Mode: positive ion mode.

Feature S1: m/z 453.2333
105.034 <3> = C7H5O+
149.060 <5>
151.041 <4> = C8H7O3+
181.050 <3>
239.125 <3>
389.217 <4> = C18H30N4NaO4+
391.192 <4>
435.150 <3>
435.223 <53> = C19H32N4NaO6+
436.231 <11>
437.231 <2>
451.151 <2>
451.219 <46>
453.234 <100> = C19H34N4NaO7+ precursor
Interpretation: C19H34N4NaO7+; most likely C19H34N4O7 as [M+Na]+. No structure assigned. Another ion of the same compound would help confirm this. Elutes at 2.9 min.

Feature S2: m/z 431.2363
70.065 <14> = C4H8N+
86.098 <14> = C5H12N+
89.061 <7>
103.039 <5> = C4H7O3+
133.086 <10>
150.060 <6> = C5H12NO2S+
157.136 <23> = C8H17N2O+
231.056 <8>
233.075 <6>
247.113 <100> = C10H19N2O3S+
248.117 <13>
249.066 <13> = C7H13N4O4S+
249.108 <7>
275.084 <5> = C9H15N4O4S+
Interpretation: C19H35N4O5S+; most likely C19H34N4O5S as [M+H]+. No structure assigned. Likely class: Polypeptides. Elutes at 3.0 min.
Chance of each structure for C19H34N4O5S [M+H]+: CCC(C)C(NC(=O)C(C)N)C(=O)N1CCCC1C(=O)NC(CCSC)C(=O)O (0.18); CSCCC(NC(=O)C1CCCN1C(=O)C(CC(C)C)NC(=O)C(C)N)C(=O)O (0.05); something else (0.77)

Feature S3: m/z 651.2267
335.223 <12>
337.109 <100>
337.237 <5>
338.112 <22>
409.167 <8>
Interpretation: Ion formula C36H36NaO10+; adduct and structure open. Elutes at 5.4 min.

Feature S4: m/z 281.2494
67.056 <17> = C5H7+
69.070 <16> = C5H9+
81.071 <54> = C6H9+
83.087 <21> = C6H11+
91.054 <25> = C7H7+
93.071 <24> = C7H9+
95.086 <100> = C7H11+
96.092 <13>
97.102 <20> = C7H13+
105.036 <25>
105.070 <40> = C8H9+
107.086 <20> = C8H11+
109.101 <41> = C8H13+
119.086 <39> = C9H11+
121.103 <30> = C9H13+
123.117 <19> = C9H15+
133.102 <45> = C10H13+
135.118 <20> = C10H15+
147.119 <36> = C11H15+
151.114 <13> = C10H15O+
161.134 <22>
215.025 <24>
Interpretation: Tentative composition C18H33O2+. Elutes at 6.1 min.

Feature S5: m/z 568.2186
105.034 <10> = C7H5O+
149.060 <100> = C9H9O2+
150.064 <12>
193.086 <9> = C11H13O3+
227.177 <6>
Interpretation: C30H34NO10+; most likely C30H30O10 as [M+NH4]+. No structure assigned. Elutes at 6.7 min.
Chance of each structure for C30H30O10 [M+NH4]+: O=C(OCCOCCOC(=O)c1ccccc1C(=O)OCCOCCOC(=O)c1ccccc1)c1ccccc1 (in silico) (0.19); something else (0.81)

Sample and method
Organism or sample type: Homo sapiens
Acquired on: maXis
Study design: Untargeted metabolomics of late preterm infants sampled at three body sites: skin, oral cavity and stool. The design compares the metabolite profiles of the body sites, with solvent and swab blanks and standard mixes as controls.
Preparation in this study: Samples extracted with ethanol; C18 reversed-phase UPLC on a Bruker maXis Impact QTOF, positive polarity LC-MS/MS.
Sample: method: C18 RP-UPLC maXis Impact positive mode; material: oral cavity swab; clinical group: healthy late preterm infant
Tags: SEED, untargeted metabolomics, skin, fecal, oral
